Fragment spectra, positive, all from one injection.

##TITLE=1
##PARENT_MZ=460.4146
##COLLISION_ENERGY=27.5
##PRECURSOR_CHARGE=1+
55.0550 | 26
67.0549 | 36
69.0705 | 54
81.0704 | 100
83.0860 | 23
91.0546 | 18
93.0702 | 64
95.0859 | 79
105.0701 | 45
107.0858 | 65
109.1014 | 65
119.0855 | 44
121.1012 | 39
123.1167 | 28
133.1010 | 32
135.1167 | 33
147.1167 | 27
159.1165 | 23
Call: C30H54NO2+; most likely C30H50O2 as [M+NH4]+. No structure assigned.
Peak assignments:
- m/z 159.1165 C12H15+
- m/z 147.1167 C11H15+
- m/z 135.1167 C10H15+
- m/z 133.1010 C10H13+
- m/z 123.1167 C9H15+
- m/z 121.1012 C9H13+
- m/z 119.0855 C9H11+
- m/z 109.1014 C8H13+
- m/z 107.0858 C8H11+
- m/z 105.0701 C8H9+
- m/z 95.0859 C7H11+
- m/z 93.0702 C7H9+
- m/z 91.0546 C7H7+
- m/z 83.0860 C6H11+
- m/z 81.0704 C6H9+
- m/z 69.0705 C5H9+
- m/z 67.0549 C5H7+
- m/z 55.0550 C4H7+
Structure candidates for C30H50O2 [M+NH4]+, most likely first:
- diepoxysqualene, CC(=CCCC=C(C)CCC=C(C)CCC1OC1(C)C)CCC=C(C)CCC1OC1(C)C 0.20
- CC(=CCCC=C(C)CCC1OC1(C)C)CCC=C(C)CCC=C(C)CCC1OC1(C)C 0.03
- something else 0.77

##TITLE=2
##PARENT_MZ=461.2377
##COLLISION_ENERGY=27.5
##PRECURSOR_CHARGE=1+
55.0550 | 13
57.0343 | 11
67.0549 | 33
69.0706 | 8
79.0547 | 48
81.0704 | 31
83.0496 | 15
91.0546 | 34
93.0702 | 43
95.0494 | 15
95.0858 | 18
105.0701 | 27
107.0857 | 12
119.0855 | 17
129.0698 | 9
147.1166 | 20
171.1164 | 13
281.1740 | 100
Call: C22H37O10+; most likely C22H36O10 as [M+H]+. No structure assigned.
Peak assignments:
- m/z 281.1740 C16H25O4+
- m/z 171.1164 C13H15+
- m/z 147.1166 C11H15+
- m/z 129.0698 C10H9+
- m/z 119.0855 C9H11+
- m/z 107.0857 C8H11+
- m/z 105.0701 C8H9+
- m/z 95.0858 C7H11+
- m/z 95.0494 C6H7O+
- m/z 93.0702 C7H9+
- m/z 91.0546 C7H7+
- m/z 83.0496 C5H7O+
- m/z 81.0704 C6H9+
- m/z 79.0547 C6H7+
- m/z 69.0706 C5H9+
- m/z 67.0549 C5H7+
- m/z 57.0343 C3H5O+
- m/z 55.0550 C4H7+

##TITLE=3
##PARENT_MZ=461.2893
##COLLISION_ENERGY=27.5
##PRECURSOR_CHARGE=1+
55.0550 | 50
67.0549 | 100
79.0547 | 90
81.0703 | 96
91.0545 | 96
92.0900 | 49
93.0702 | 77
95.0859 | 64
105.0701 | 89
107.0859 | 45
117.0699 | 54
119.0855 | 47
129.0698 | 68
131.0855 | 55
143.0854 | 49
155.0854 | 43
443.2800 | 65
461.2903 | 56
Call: The ion is C27H41O6+.
Peak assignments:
- m/z 461.2903 C27H41O6+ (precursor)
- m/z 443.2800 C27H39O5+ (loss of H2O)
- m/z 155.0854 C12H11+
- m/z 143.0854 C11H11+
- m/z 131.0855 C10H11+
- m/z 129.0698 C10H9+
- m/z 119.0855 C9H11+
- m/z 117.0699 C9H9+
- m/z 107.0859 C8H11+
- m/z 105.0701 C8H9+
- m/z 95.0859 C7H11+
- m/z 93.0702 C7H9+
- m/z 91.0545 C7H7+
- m/z 81.0703 C6H9+
- m/z 79.0547 C6H7+
- m/z 67.0549 C5H7+
- m/z 55.0550 C4H7+

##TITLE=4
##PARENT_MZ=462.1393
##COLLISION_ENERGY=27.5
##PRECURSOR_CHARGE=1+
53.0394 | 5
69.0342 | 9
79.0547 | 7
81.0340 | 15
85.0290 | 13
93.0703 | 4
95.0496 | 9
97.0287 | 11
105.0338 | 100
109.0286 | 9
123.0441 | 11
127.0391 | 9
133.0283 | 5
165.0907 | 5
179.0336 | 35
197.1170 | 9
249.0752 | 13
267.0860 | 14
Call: C22H24NO10+; most likely C22H20O10 as [M+NH4]+. No structure assigned. Class: Coumarins and derivatives.
Peak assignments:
- m/z 267.0860 C13H15O6+
- m/z 249.0752 C13H13O5+
- m/z 197.1170 C11H17O3+
- m/z 179.0336 C9H7O4+
- m/z 165.0907 C10H13O2+
- m/z 133.0283 C8H5O2+
- m/z 127.0391 C6H7O3+
- m/z 123.0441 C7H7O2+
- m/z 109.0286 C6H5O2+
- m/z 105.0338 C7H5O+
- m/z 97.0287 C5H5O2+
- m/z 95.0496 C6H7O+
- m/z 93.0703 C7H9+
- m/z 85.0290 C4H5O2+
- m/z 81.0340 C5H5O+
- m/z 79.0547 C6H7+
- m/z 69.0342 C4H5O+
- m/z 53.0394 C4H5+

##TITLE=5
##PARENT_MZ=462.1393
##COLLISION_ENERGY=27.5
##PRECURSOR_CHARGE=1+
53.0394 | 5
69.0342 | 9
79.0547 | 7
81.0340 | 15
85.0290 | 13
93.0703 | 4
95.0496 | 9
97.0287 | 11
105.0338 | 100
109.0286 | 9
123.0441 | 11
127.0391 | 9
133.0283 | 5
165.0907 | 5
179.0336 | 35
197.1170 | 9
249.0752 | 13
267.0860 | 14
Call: C22H24NO10+; most likely C22H20O10 as [M+NH4]+. No structure assigned.
Peak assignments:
- m/z 267.0860 C13H15O6+
- m/z 249.0752 C13H13O5+
- m/z 197.1170 C11H17O3+
- m/z 179.0336 C9H7O4+
- m/z 165.0907 C10H13O2+
- m/z 133.0283 C8H5O2+
- m/z 127.0391 C6H7O3+
- m/z 123.0441 C7H7O2+
- m/z 109.0286 C6H5O2+
- m/z 105.0338 C7H5O+
- m/z 97.0287 C5H5O2+
- m/z 95.0496 C6H7O+
- m/z 93.0703 C7H9+
- m/z 85.0290 C4H5O2+
- m/z 81.0340 C5H5O+
- m/z 79.0547 C6H7+
- m/z 69.0342 C4H5O+
- m/z 53.0394 C4H5+

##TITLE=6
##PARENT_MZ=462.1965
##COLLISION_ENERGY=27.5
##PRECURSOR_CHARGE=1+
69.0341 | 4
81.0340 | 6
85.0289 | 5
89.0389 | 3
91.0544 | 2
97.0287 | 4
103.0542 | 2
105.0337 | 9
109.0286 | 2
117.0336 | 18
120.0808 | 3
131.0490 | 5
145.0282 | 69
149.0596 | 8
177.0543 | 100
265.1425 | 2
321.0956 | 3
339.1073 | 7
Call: C20H32NO11+; most likely C20H28O11 as [M+NH4]+. No structure assigned.
Peak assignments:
- m/z 177.0543 C10H9O3+
- m/z 149.0596 C9H9O2+
- m/z 145.0282 C9H5O2+
- m/z 131.0490 C9H7O+
- m/z 117.0336 C8H5O+
- m/z 105.0337 C7H5O+
- m/z 97.0287 C5H5O2+
- m/z 85.0289 C4H5O2+
- m/z 81.0340 C5H5O+
Structure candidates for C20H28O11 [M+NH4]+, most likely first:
- COc1cc(C=CC(=O)OCC2OC(OCC(O)C(C)O)C(O)C(O)C2O)ccc1O (in silico) 0.10
- something else 0.90

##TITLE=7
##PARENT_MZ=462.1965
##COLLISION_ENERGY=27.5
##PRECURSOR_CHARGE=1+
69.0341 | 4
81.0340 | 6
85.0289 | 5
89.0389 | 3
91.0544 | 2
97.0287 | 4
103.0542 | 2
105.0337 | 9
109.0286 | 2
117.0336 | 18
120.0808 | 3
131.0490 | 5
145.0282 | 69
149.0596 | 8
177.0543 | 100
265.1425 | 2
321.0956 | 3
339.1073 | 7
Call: C20H32NO11+; most likely C20H28O11 as [M+NH4]+. No structure assigned.
Peak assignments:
- m/z 177.0543 C10H9O3+
- m/z 149.0596 C9H9O2+
- m/z 145.0282 C9H5O2+
- m/z 131.0490 C9H7O+
- m/z 117.0336 C8H5O+
- m/z 105.0337 C7H5O+
- m/z 97.0287 C5H5O2+
- m/z 85.0289 C4H5O2+
- m/z 81.0340 C5H5O+
Structure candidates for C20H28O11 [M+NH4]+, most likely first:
- COc1cc(C=CC(=O)OCC2OC(OCC(O)C(C)O)C(O)C(O)C2O)ccc1O (in silico) 0.10
- something else 0.90

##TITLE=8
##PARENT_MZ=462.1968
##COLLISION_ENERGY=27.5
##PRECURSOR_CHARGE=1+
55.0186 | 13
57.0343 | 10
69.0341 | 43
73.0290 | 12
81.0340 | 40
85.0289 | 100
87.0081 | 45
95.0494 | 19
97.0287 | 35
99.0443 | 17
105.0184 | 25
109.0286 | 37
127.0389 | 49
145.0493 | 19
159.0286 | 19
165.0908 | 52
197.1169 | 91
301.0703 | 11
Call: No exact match. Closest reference: a known compound, Cc1cc(OC2OC(COC(=O)CC(=O)O)C(O)C(O)C2O)c(C(C)C)cc1O ([M+NH4]+ 432.1864), shifted by +30.0106 (+CH2O). That gives C20H28O11 ([M+NH4]+). The formula is firmer than the structure.
Peak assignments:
- m/z 159.0286 C6H7O5+
- m/z 145.0493 C6H9O4+
- m/z 127.0389 C6H7O3+
- m/z 109.0286 C6H5O2+
- m/z 105.0184 C3H5O4+
- m/z 99.0443 C5H7O2+
- m/z 97.0287 C5H5O2+
- m/z 87.0081 C3H3O3+
- m/z 85.0289 C4H5O2+
- m/z 81.0340 C5H5O+
- m/z 73.0290 C3H5O2+
- m/z 69.0341 C4H5O+
- m/z 57.0343 C3H5O+
- m/z 55.0186 C3H3O+

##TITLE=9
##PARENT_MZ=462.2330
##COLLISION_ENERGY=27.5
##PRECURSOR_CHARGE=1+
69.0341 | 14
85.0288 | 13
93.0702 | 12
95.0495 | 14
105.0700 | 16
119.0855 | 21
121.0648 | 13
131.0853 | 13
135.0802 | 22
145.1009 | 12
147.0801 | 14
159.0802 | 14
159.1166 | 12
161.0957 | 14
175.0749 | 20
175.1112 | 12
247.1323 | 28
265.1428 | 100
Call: C21H36NO10+; most likely C21H32O10 as [M+NH4]+. No structure assigned.
Peak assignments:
- m/z 265.1428 C15H21O4+
- m/z 247.1323 C15H19O3+
- m/z 175.1112 C12H15O+
- m/z 175.0749 C11H11O2+
- m/z 161.0957 C11H13O+
- m/z 159.1166 C12H15+
- m/z 159.0802 C11H11O+
- m/z 147.0801 C10H11O+
- m/z 145.1009 C11H13+
- m/z 135.0802 C9H11O+
- m/z 131.0853 C10H11+
- m/z 121.0648 C8H9O+
- m/z 119.0855 C9H11+
- m/z 105.0700 C8H9+
- m/z 95.0495 C6H7O+
- m/z 93.0702 C7H9+
- m/z 85.0288 C4H5O2+
- m/z 69.0341 C4H5O+
Structure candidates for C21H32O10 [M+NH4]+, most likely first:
- dihydrophaseic acid 4-O-glucoside, CC(C=CC1(O)C2(C)COC1(C)CC(OC1OC(CO)C(O)C(O)C1O)C2)=CC(=O)O 0.27
- CC1C2(OC3OC(CO)C(O)C(O)C3O)CC34CC(=O)OC3(CC(O)C4C)C1(C)CO2 0.05
- something else 0.68

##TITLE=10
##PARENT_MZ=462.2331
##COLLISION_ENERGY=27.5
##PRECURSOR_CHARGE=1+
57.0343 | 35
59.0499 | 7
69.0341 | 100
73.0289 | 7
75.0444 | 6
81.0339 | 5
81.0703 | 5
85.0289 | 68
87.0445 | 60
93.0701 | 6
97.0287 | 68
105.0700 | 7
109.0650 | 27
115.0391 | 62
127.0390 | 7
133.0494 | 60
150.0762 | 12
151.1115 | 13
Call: Level 3: related to the [M+NH4]+ ion of Phenylethanol + Hex-Pen, OCC1(O)COC(OCC2OC(OCCc3ccccc3)C(O)C(O)C2O)C1O, with +C2H4 (+28.0313 Da). Formula C21H32O10, [M+NH4]+. The formula is firmer than the structure.
Peak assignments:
- m/z 150.0762 C5H12NO4+
- m/z 133.0494 C5H9O4+
- m/z 127.0390 C6H7O3+
- m/z 115.0391 C5H7O3+
- m/z 109.0650 C7H9O+
- m/z 105.0700 C8H9+
- m/z 97.0287 C5H5O2+
- m/z 87.0445 C4H7O2+
- m/z 85.0289 C4H5O2+
- m/z 81.0339 C5H5O+
- m/z 75.0444 C3H7O2+
- m/z 73.0289 C3H5O2+
- m/z 69.0341 C4H5O+
- m/z 59.0499 C3H7O+
- m/z 57.0343 C3H5O+

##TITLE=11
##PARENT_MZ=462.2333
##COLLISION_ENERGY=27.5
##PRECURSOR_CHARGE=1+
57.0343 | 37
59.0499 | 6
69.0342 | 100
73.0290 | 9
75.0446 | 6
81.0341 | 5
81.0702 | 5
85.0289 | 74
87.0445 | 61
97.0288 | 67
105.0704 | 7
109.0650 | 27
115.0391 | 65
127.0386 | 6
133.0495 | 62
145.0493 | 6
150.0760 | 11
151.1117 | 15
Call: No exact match. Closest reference: Phenylethanol + Hex-Pen, OCC1(O)COC(OCC2OC(OCCc3ccccc3)C(O)C(O)C2O)C1O ([M+NH4]+ 434.2021), shifted by +28.0313 (+C2H4). That gives C21H32O10 ([M+NH4]+). The scaffold is a hypothesis.
Peak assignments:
- m/z 150.0760 C5H12NO4+
- m/z 145.0493 C6H9O4+
- m/z 133.0495 C5H9O4+
- m/z 127.0386 C6H7O3+
- m/z 115.0391 C5H7O3+
- m/z 109.0650 C7H9O+
- m/z 105.0704 C8H9+
- m/z 97.0288 C5H5O2+
- m/z 87.0445 C4H7O2+
- m/z 85.0289 C4H5O2+
- m/z 81.0341 C5H5O+
- m/z 75.0446 C3H7O2+
- m/z 73.0290 C3H5O2+
- m/z 69.0342 C4H5O+
- m/z 59.0499 C3H7O+
- m/z 57.0343 C3H5O+

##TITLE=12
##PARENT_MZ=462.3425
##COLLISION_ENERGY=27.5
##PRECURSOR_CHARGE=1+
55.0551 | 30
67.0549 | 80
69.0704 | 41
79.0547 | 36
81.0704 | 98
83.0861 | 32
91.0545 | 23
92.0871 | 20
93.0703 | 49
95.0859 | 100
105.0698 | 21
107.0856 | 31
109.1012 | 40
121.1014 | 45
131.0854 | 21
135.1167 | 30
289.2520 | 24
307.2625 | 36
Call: C24H48NO7+; most likely C24H44O7 as [M+NH4]+. No structure assigned.
Peak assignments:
- m/z 135.1167 C10H15+
- m/z 131.0854 C10H11+
- m/z 121.1014 C9H13+
- m/z 109.1012 C8H13+
- m/z 107.0856 C8H11+
- m/z 105.0698 C8H9+
- m/z 95.0859 C7H11+
- m/z 93.0703 C7H9+
- m/z 91.0545 C7H7+
- m/z 83.0861 C6H11+
- m/z 81.0704 C6H9+
- m/z 79.0547 C6H7+
- m/z 69.0704 C5H9+
- m/z 67.0549 C5H7+
- m/z 55.0551 C4H7+

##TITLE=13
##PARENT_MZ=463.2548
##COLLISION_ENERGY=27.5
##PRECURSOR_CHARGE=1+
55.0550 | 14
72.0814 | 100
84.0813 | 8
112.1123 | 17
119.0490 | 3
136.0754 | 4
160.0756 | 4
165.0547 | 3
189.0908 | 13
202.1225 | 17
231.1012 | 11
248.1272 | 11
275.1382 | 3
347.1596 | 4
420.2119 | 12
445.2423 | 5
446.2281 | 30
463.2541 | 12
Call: C23H35N4O6+; most likely C23H34N4O6 as [M+H]+. No structure assigned.
Peak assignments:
- m/z 463.2541 C23H35N4O6+ (precursor)
- m/z 446.2281 C23H32N3O6+ (loss of NH3)
- m/z 420.2119 C21H30N3O6+ (loss of C2H5N)
- m/z 248.1272 C12H16N4O2+•
- m/z 231.1012 C14H15O3+
- m/z 202.1225 C13H16NO+
- m/z 189.0908 C12H13O2+
- m/z 112.1123 C7H14N+
- m/z 84.0813 C5H10N+
- m/z 72.0814 C4H10N+
- m/z 55.0550 C4H7+

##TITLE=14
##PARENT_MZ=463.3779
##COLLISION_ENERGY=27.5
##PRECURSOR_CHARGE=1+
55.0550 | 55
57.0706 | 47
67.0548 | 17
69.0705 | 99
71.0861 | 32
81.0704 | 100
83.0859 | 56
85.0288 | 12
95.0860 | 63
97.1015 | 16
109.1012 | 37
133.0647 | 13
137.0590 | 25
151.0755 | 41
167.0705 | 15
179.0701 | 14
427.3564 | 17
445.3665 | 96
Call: The ion is C29H51O4+.
Peak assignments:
- m/z 445.3665 C29H49O3+ (loss of H2O)
- m/z 427.3564 C29H47O2+ (loss of 2 H2O)
- m/z 179.0701 C10H11O3+
- m/z 167.0705 C9H11O3+
- m/z 151.0755 C9H11O2+
- m/z 137.0590 C8H9O2+
- m/z 133.0647 C9H9O+
- m/z 109.1012 C8H13+
- m/z 97.1015 C7H13+
- m/z 95.0860 C7H11+
- m/z 85.0288 C4H5O2+
- m/z 83.0859 C6H11+
- m/z 81.0704 C6H9+
- m/z 71.0861 C5H11+
- m/z 69.0705 C5H9+
- m/z 67.0548 C5H7+
- m/z 57.0706 C4H9+
- m/z 55.0550 C4H7+

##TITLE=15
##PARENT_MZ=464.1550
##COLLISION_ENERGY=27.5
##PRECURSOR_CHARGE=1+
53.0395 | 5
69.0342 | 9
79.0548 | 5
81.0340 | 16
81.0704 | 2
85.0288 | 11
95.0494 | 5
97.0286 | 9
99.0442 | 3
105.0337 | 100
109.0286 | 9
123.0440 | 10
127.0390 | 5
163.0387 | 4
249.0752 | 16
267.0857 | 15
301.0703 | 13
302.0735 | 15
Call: C22H26NO10+; most likely C22H22O10 as [M+NH4]+. No structure assigned.
Peak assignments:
- m/z 301.0703 C16H13O6+
- m/z 267.0857 C13H15O6+
- m/z 249.0752 C13H13O5+
- m/z 127.0390 C6H7O3+
- m/z 123.0440 C7H7O2+
- m/z 109.0286 C6H5O2+
- m/z 105.0337 C7H5O+
- m/z 97.0286 C5H5O2+
- m/z 95.0494 C6H7O+
- m/z 85.0288 C4H5O2+
- m/z 81.0340 C5H5O+
- m/z 79.0548 C6H7+
- m/z 69.0342 C4H5O+
- m/z 53.0395 C4H5+

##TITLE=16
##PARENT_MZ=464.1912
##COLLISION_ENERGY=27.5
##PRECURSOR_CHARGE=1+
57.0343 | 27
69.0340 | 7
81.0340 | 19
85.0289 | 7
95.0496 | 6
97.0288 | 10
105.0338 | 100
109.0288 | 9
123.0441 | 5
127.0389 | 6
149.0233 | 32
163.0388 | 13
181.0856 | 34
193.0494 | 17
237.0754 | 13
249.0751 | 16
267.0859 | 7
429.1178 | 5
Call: C23H30NO9+; most likely C23H26O9 as [M+NH4]+. No structure assigned.
Peak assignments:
- m/z 267.0859 C13H15O6+
- m/z 249.0751 C13H13O5+
- m/z 237.0754 C12H13O5+
- m/z 193.0494 C10H9O4+
- m/z 181.0856 C10H13O3+
- m/z 163.0388 C9H7O3+
- m/z 149.0233 C8H5O3+
- m/z 127.0389 C6H7O3+
- m/z 123.0441 C7H7O2+
- m/z 109.0288 C6H5O2+
- m/z 105.0338 C7H5O+
- m/z 97.0288 C5H5O2+
- m/z 95.0496 C6H7O+
- m/z 85.0289 C4H5O2+
- m/z 81.0340 C5H5O+
- m/z 69.0340 C4H5O+
- m/z 57.0343 C3H5O+
Structure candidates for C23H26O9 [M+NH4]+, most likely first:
- CCC(=O)c1ccc(OC2OC(COC(=O)c3ccccc3)C(O)C(O)C2O)c(OC)c1 (in silico) 0.13
- something else 0.87

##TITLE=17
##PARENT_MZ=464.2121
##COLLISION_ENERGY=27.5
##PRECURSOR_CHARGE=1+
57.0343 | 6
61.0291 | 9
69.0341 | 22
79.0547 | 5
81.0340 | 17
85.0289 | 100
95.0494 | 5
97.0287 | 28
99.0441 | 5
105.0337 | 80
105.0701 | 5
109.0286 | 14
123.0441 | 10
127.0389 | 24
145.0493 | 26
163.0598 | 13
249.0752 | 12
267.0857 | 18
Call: Formula C20H30O11, ion [M+NH4]+. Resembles Phenethyl sophoroside (OCC1OC(OC2C(OCCc3ccccc3)OC(CO)C(O)C2O)C(O)C(O)C1O) but not peak for peak; possibly an isomer. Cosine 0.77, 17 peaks.
Peak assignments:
- m/z 145.0493 C6H9O4+
- m/z 127.0389 C6H7O3+
- m/z 109.0286 C6H5O2+
- m/z 105.0701 C8H9+
- m/z 99.0441 C5H7O2+
- m/z 97.0287 C5H5O2+
- m/z 85.0289 C4H5O2+
- m/z 81.0340 C5H5O+
- m/z 69.0341 C4H5O+
- m/z 61.0291 C2H5O2+
- m/z 57.0343 C3H5O+

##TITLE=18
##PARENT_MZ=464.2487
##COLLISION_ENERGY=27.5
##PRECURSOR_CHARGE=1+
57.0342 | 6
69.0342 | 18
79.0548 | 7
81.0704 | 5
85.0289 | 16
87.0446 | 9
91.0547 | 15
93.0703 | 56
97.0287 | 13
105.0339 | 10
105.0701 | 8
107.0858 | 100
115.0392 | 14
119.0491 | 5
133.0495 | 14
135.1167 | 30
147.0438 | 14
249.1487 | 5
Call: C21H34O10, [M+NH4]+: CC1(C)C2CC=C(COC3OC(COC4OCC(O)(CO)C4O)C(O)C(O)C3O)C1C2 or an isomer (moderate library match).
Peak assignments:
- m/z 135.1167 C10H15+
- m/z 133.0495 C5H9O4+
- m/z 115.0392 C5H7O3+
- m/z 107.0858 C8H11+
- m/z 105.0701 C8H9+
- m/z 97.0287 C5H5O2+
- m/z 93.0703 C7H9+
- m/z 91.0547 C7H7+
- m/z 87.0446 C4H7O2+
- m/z 85.0289 C4H5O2+
- m/z 81.0704 C6H9+
- m/z 79.0548 C6H7+
- m/z 69.0342 C4H5O+
- m/z 57.0342 C3H5O+

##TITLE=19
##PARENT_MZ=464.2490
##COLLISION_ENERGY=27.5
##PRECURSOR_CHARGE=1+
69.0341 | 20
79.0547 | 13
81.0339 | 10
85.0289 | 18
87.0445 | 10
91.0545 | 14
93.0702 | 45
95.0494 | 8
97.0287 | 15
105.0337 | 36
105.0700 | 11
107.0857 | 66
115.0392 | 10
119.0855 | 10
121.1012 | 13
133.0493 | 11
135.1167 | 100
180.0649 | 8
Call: [M+NH4]+ of C21H34O10; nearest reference CC1(C)C2CC=C(COC3OC(COC4OCC(O)(CO)C4O)C(O)C(O)C3O)C1C2, or a close isomer.
Peak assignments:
- m/z 135.1167 C10H15+
- m/z 133.0493 C5H9O4+
- m/z 115.0392 C5H7O3+
- m/z 107.0857 C8H11+
- m/z 105.0700 C8H9+
- m/z 97.0287 C5H5O2+
- m/z 95.0494 C6H7O+
- m/z 93.0702 C7H9+
- m/z 91.0545 C7H7+
- m/z 87.0445 C4H7O2+
- m/z 85.0289 C4H5O2+
- m/z 81.0339 C5H5O+
- m/z 79.0547 C6H7+
- m/z 69.0341 C4H5O+

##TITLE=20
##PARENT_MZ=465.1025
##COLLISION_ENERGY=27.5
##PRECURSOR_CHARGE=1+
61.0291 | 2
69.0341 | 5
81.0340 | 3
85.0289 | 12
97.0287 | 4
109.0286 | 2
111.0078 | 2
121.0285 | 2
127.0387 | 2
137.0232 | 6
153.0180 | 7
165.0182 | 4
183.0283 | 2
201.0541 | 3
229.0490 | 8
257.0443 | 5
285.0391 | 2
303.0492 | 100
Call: [M+H]+, C21H20O12, O=c1c(OC2OC(CO)C(O)C(O)C2O)c(-c2ccc(O)c(O)c2)oc2cc(O)cc(O)c12, Hyperoside [level 2] Alternative with the same formula: Isoquercitroside (O=c1c(OC2OC(C(O)CO)C(O)C2O)c(-c2ccc(O)c(O)c2)oc2cc(O)cc(O)c12).
Peak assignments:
- m/z 303.0492 C15H11O7+
- m/z 285.0391 C15H9O6+
- m/z 257.0443 C14H9O5+
- m/z 229.0490 C13H9O4+
- m/z 201.0541 C12H9O3+
- m/z 183.0283 C8H7O5+
- m/z 165.0182 C8H5O4+
- m/z 153.0180 C7H5O4+
- m/z 137.0232 C7H5O3+
- m/z 127.0387 C6H7O3+
- m/z 121.0285 C7H5O2+
- m/z 111.0078 C5H3O3+
- m/z 109.0286 C6H5O2+
- m/z 97.0287 C5H5O2+
- m/z 85.0289 C4H5O2+
- m/z 81.0340 C5H5O+
- m/z 69.0341 C4H5O+
- m/z 61.0291 C2H5O2+

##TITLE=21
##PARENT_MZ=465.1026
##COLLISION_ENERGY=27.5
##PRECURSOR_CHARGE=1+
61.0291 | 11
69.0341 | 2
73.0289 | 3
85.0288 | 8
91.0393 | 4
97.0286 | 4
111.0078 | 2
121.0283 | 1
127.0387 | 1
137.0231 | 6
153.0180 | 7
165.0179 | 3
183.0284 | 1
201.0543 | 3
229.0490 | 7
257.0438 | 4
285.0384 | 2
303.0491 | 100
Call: C21H20O12, seen as [M+H]+. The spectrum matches Hyperoside, O=c1c(OC2OC(CO)C(O)C(O)C2O)c(-c2ccc(O)c(O)c2)oc2cc(O)cc(O)c12 (MSI level 2). Could also be Isoquercitroside (O=c1c(OC2OC(C(O)CO)C(O)C2O)c(-c2ccc(O)c(O)c2)oc2cc(O)cc(O)c12).
Peak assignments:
- m/z 257.0438 C14H9O5+
- m/z 229.0490 C13H9O4+
- m/z 201.0543 C12H9O3+
- m/z 183.0284 C8H7O5+
- m/z 165.0179 C8H5O4+
- m/z 153.0180 C7H5O4+
- m/z 137.0231 C7H5O3+
- m/z 127.0387 C6H7O3+
- m/z 121.0283 C7H5O2+
- m/z 111.0078 C5H3O3+
- m/z 97.0286 C5H5O2+
- m/z 91.0393 C3H7O3+
- m/z 85.0288 C4H5O2+
- m/z 73.0289 C3H5O2+
- m/z 69.0341 C4H5O+
- m/z 61.0291 C2H5O2+

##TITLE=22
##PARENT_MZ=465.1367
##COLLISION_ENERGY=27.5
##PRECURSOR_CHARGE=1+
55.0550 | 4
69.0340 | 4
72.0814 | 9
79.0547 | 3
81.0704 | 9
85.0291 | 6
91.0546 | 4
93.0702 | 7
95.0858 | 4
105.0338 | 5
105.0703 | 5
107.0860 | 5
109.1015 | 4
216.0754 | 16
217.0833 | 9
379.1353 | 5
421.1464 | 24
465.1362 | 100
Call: C20H26NaO11+; most likely C20H26O11 as [M+Na]+. No structure assigned.
Peak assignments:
- m/z 465.1362 C20H26NaO11+ (precursor)
- m/z 421.1464 C19H26NaO9+ (loss of CO2)
- m/z 379.1353 C17H24NaO8+ (loss of C3H2O3)
- m/z 217.0833 C11H14NaO3+
- m/z 216.0754 C11H13NaO3+•
- m/z 109.1015 C8H13+
- m/z 107.0860 C8H11+
- m/z 105.0703 C8H9+
- m/z 105.0338 C7H5O+
- m/z 95.0858 C7H11+
- m/z 93.0702 C7H9+
- m/z 91.0546 C7H7+
- m/z 85.0291 C4H5O2+
- m/z 81.0704 C6H9+
- m/z 79.0547 C6H7+
- m/z 69.0340 C4H5O+
- m/z 55.0550 C4H7+

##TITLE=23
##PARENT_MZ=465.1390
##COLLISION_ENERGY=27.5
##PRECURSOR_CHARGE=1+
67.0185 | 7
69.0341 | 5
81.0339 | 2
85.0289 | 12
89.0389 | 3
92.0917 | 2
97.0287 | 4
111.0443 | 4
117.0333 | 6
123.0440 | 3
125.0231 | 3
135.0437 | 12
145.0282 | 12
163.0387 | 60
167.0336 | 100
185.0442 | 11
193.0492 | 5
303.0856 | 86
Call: C22H25O11+; most likely C22H24O11 as [M+H]+. No structure assigned.
Peak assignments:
- m/z 303.0856 C16H15O6+
- m/z 193.0492 C10H9O4+
- m/z 185.0442 C8H9O5+
- m/z 167.0336 C8H7O4+
- m/z 163.0387 C9H7O3+
- m/z 145.0282 C9H5O2+
- m/z 135.0437 C8H7O2+
- m/z 117.0333 C8H5O+
- m/z 111.0443 C6H7O2+
- m/z 85.0289 C4H5O2+
- m/z 69.0341 C4H5O+
- m/z 67.0185 C4H3O+
Structure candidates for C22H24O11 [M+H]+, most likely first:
- COc1cc(O)c2c(c1)OC(c1ccc(OC3OC(CO)C(O)C(O)C3O)c(O)c1)CC2=O 0.12
- something else 0.88

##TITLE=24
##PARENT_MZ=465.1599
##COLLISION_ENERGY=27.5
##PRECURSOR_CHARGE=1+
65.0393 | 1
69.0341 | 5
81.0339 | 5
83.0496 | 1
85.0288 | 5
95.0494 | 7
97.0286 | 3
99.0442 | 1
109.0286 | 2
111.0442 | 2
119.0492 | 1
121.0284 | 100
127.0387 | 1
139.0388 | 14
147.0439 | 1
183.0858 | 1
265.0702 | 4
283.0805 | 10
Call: The ion is C19H29O13+.
Peak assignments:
- m/z 283.0805 C13H15O7+
- m/z 139.0388 C7H7O3+
- m/z 121.0284 C7H5O2+
- m/z 95.0494 C6H7O+
- m/z 85.0288 C4H5O2+
- m/z 81.0339 C5H5O+
- m/z 69.0341 C4H5O+

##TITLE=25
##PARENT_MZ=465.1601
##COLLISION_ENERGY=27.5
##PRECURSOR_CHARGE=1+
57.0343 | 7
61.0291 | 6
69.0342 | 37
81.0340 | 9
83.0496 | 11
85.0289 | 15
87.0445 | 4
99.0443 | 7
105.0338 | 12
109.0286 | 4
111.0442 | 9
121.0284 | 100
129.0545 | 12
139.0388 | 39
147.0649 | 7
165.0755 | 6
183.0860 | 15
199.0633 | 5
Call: The ion is C19H29O13+. Class: Fatty Acyls.
Peak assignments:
- m/z 183.0860 C6H15O6+
- m/z 165.0755 C6H13O5+
- m/z 147.0649 C6H11O4+
- m/z 139.0388 C7H7O3+
- m/z 129.0545 C6H9O3+
- m/z 121.0284 C7H5O2+
- m/z 111.0442 C6H7O2+
- m/z 105.0338 C7H5O+
- m/z 99.0443 C5H7O2+
- m/z 85.0289 C4H5O2+
- m/z 83.0496 C5H7O+
- m/z 81.0340 C5H5O+
- m/z 69.0342 C4H5O+
- m/z 61.0291 C2H5O2+
- m/z 57.0343 C3H5O+

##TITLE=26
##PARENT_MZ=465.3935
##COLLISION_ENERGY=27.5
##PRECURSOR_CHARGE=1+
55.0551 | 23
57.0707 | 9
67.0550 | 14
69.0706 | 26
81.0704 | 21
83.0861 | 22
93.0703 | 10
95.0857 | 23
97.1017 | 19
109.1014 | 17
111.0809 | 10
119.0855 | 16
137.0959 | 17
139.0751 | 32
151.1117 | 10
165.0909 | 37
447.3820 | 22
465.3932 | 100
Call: The ion is C29H53O4+.
Peak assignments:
- m/z 465.3932 C29H53O4+ (precursor)
- m/z 165.0909 C10H13O2+
- m/z 151.1117 C10H15O+
- m/z 139.0751 C8H11O2+
- m/z 137.0959 C9H13O+
- m/z 119.0855 C9H11+
- m/z 111.0809 C7H11O+
- m/z 109.1014 C8H13+
- m/z 97.1017 C7H13+
- m/z 95.0857 C7H11+
- m/z 93.0703 C7H9+
- m/z 83.0861 C6H11+
- m/z 81.0704 C6H9+
- m/z 69.0706 C5H9+
- m/z 67.0550 C5H7+
- m/z 57.0707 C4H9+
- m/z 55.0551 C4H7+

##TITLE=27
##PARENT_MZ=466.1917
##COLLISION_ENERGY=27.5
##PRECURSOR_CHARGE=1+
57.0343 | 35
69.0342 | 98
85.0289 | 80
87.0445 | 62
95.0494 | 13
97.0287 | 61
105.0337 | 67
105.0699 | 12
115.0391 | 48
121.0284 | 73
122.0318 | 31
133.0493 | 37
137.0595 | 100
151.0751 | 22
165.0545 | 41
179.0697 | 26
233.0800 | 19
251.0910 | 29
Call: C19H32NO12+; most likely C19H28O12 as [M+NH4]+. No structure assigned.
Peak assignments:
- m/z 251.0910 C13H15O5+
- m/z 179.0697 C10H11O3+
- m/z 165.0545 C9H9O3+
- m/z 151.0751 C9H11O2+
- m/z 137.0595 C8H9O2+
- m/z 133.0493 C5H9O4+
- m/z 121.0284 C7H5O2+
- m/z 115.0391 C5H7O3+
- m/z 105.0699 C8H9+
- m/z 105.0337 C7H5O+
- m/z 97.0287 C5H5O2+
- m/z 95.0494 C6H7O+
- m/z 87.0445 C4H7O2+
- m/z 85.0289 C4H5O2+
- m/z 69.0342 C4H5O+
- m/z 57.0343 C3H5O+
Structure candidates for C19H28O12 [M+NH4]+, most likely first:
- Cuneataside C, OCC1(O)COC(OCC2OC(OCCc3ccc(O)c(O)c3)C(O)C(O)C2O)C1O 0.44
- COC1OC(OCCc2ccc(O)c(O)c2)C(OC2OCC(O)(CO)C2O)C(O)C1O 0.06
- COc1cc(CO)ccc1OC1OC(COC2OCC(O)(CO)C2O)C(O)C(O)C1O 0.05
- OCCc1ccc(O)c(OC2OC(COC3OCC(O)(CO)C3O)C(O)C(O)C2O)c1 0.04
- something else 0.41

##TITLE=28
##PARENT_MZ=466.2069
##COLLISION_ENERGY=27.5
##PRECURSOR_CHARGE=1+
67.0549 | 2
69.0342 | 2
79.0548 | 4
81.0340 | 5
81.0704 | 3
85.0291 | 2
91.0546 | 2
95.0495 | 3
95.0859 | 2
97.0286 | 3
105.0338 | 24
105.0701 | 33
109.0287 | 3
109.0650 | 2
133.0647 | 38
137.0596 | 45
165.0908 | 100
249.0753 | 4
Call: C23H32NO9+; most likely C23H28O9 as [M+NH4]+. No structure assigned.
Peak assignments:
- m/z 165.0908 C10H13O2+
- m/z 137.0596 C8H9O2+
- m/z 133.0647 C9H9O+
- m/z 105.0701 C8H9+
- m/z 105.0338 C7H5O+
- m/z 81.0340 C5H5O+

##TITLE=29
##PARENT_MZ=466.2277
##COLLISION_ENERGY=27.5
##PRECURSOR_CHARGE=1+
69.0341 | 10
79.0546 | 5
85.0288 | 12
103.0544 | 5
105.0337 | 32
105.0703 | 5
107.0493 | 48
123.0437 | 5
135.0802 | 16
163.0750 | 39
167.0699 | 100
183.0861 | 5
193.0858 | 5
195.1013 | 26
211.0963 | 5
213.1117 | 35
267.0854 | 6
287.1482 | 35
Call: C20H36NO11+; most likely C20H32O11 as [M+NH4]+. No structure assigned.
Peak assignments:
- m/z 287.1482 C14H23O6+
- m/z 213.1117 C11H17O4+
- m/z 211.0963 C11H15O4+
- m/z 195.1013 C11H15O3+
- m/z 193.0858 C11H13O3+
- m/z 183.0861 C6H15O6+
- m/z 167.0699 C9H11O3+
- m/z 163.0750 C10H11O2+
- m/z 135.0802 C9H11O+
- m/z 123.0437 C7H7O2+
- m/z 107.0493 C7H7O+
- m/z 105.0703 C8H9+
- m/z 105.0337 C7H5O+
- m/z 103.0544 C8H7+
- m/z 85.0288 C4H5O2+
- m/z 79.0546 C6H7+
- m/z 69.0341 C4H5O+

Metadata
Study organism: Prunus persica
Acquired on: Q Exactive
Data set: Reference metabolome of Prunus persica, several tissues, redundant spectra removed
